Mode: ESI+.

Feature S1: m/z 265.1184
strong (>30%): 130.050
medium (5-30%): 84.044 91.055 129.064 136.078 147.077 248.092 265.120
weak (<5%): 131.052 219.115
C13H16N2O4, [M+H]+: Phenylacetylglutamine or an isomer (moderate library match). c1ccc(CC(=O)NC(CCC(N)=O)C(=O)O)cc1. Compound class: Organic acids and derivatives > Carboxylic acids and derivatives. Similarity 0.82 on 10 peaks. Retention time: 101 s.
Peaks:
- 265.120 C13H17N2O4+ (precursor)
- 248.092 C13H14NO4+
- 147.077 C5H11N2O3+
- 130.050 C5H8NO3+
- 91.055 C7H7+
- 84.044 C4H6NO+

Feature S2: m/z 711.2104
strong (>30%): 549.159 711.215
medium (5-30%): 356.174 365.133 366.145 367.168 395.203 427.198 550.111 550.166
Ion formula C30H40NaO18+; adduct and structure open. Retention time: 158 s.
Peaks:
- 711.215 C30H40NaO18+ (precursor)
- 549.159 C24H30NaO13+
- 427.198 C21H31O9+
- 395.203 C19H32NaO7+
- 365.133 C29H17+
- 356.174 C23H25NaO2+•

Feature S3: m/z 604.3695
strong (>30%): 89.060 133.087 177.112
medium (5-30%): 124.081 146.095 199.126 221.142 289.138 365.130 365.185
Ion formula C30H54NO11+; adduct and structure open. Retention time: 209 s.
Peaks:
- 365.130 C14H23NO10+•
- 221.142 C13H19NO2+•
- 177.112 C8H17O4+
- 133.087 C6H13O3+
- 89.060 C4H9O2+

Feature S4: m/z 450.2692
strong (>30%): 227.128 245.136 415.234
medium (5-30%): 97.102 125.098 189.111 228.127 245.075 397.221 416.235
Best ion formula, uncertain: C21H40NO9+. Retention time: 251 s.
Peaks:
- 415.234 C21H35O8+
- 397.221 C21H33O7+
- 227.128 C12H19O4+
- 189.111 C9H17O4+

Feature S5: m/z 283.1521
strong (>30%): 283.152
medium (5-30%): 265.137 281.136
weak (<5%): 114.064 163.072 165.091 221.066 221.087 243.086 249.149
No annotation. Retention time: 139 s.

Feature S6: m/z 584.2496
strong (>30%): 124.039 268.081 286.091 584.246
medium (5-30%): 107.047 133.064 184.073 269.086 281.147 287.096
C31H38NO10+; most likely C31H37NO10 as [M+H]+. No structure assigned. Retention time: 199 s.
Peaks:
- 584.246 C31H38NO10+ (precursor)
- 286.091 C12H16NO7+
- 268.081 C12H14NO6+
- 124.039 C6H6NO2+
Ranked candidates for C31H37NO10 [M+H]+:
- O=C(OCC1OC(OC(CCc2ccc(O)cc2)CC(O)CCc2ccc(O)cc2)C(O)C(O)C1O)c1cccnc1 (in silico), p=20%
- other, p=80%

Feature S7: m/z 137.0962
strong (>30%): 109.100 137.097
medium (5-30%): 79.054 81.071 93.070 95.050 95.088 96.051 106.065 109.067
Ion formula C9H13O+; adduct and structure open. Retention time: 250 s.
Peaks:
- 137.097 C9H13O+ (precursor)
- 109.100 C8H13+
- 95.050 C6H7O+
- 93.070 C7H9+
- 81.071 C6H9+
- 79.054 C6H7+
Ranked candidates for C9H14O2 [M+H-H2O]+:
- Levodione, CC1CC(=O)CC(C)(C)C1=O, p=5%
- 6-hydroxy-4,4,6-trimethylcyclohex-2-en-1-one, CC1(C)C=CC(=O)C(C)(O)C1, p=5%
- other, p=90%

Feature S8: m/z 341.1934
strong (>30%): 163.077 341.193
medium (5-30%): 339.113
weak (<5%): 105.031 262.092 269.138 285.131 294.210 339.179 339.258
No annotation. Retention time: 310 s.

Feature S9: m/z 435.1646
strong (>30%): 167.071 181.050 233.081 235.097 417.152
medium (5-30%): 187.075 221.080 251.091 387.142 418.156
C22H27O9+; most likely C22H26O9 as [M+H]+. No structure assigned. Class: Furanoid lignans. Retention time: 163 s.
Peaks:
- 417.152 C22H25O8+
- 387.142 C21H23O7+
- 251.091 C13H15O5+
- 235.097 C13H15O4+
- 233.081 C13H13O4+
- 221.080 C12H13O4+
- 187.075 C12H11O2+
- 181.050 C9H9O4+
- 167.071 C9H11O3+
Ranked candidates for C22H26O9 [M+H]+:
- Ciwujiatone, COc1cc(C(=O)C2COC(c3cc(OC)c(O)c(OC)c3)C2CO)cc(OC)c1O, p=45%
- COc1cc(C2OCC3C2COC3(O)c2cc(OC)c(O)c(OC)c2)cc(OC)c1O (in silico), p=3%
- other, p=52%

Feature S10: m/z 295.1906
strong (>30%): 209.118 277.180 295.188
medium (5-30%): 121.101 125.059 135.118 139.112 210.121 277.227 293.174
Ion formula C17H27O4+; adduct and structure open. Retention time: 222 s.
Peaks:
- 295.188 C17H27O4+ (precursor)
- 277.180 C17H25O3+
- 209.118 C12H17O3+
- 139.112 C9H15O+
- 135.118 C10H15+
- 125.059 C7H9O2+
- 121.101 C9H13+

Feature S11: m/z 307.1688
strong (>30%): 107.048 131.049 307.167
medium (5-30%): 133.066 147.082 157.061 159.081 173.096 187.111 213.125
Ion formula C21H23O2+; adduct and structure open. Retention time: 208 s.
Peaks:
- 307.167 C21H23O2+ (precursor)
- 187.111 C13H15O+
- 173.096 C12H13O+
- 159.081 C11H11O+
- 133.066 C9H9O+
- 131.049 C9H7O+
- 107.048 C7H7O+

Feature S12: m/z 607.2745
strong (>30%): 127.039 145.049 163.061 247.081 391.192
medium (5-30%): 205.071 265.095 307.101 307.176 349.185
C31H43O12+; most likely C31H42O12 as [M+H]+. No structure assigned. Retention time: 223 s.
Peaks:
- 349.185 C16H29O8+
- 307.176 C14H27O7+
- 307.101 C12H19O9+
- 247.081 C10H15O7+
- 205.071 C8H13O6+
- 163.061 C6H11O5+
- 145.049 C6H9O4+
- 127.039 C6H7O3+

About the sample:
Organism: Homo sapiens
Instrument: maXis
Study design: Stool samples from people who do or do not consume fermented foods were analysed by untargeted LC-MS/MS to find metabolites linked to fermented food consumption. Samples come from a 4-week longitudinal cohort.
Material: feces
Project: Danone fermentation study
Keywords: fecal, fermentation, fermented foods
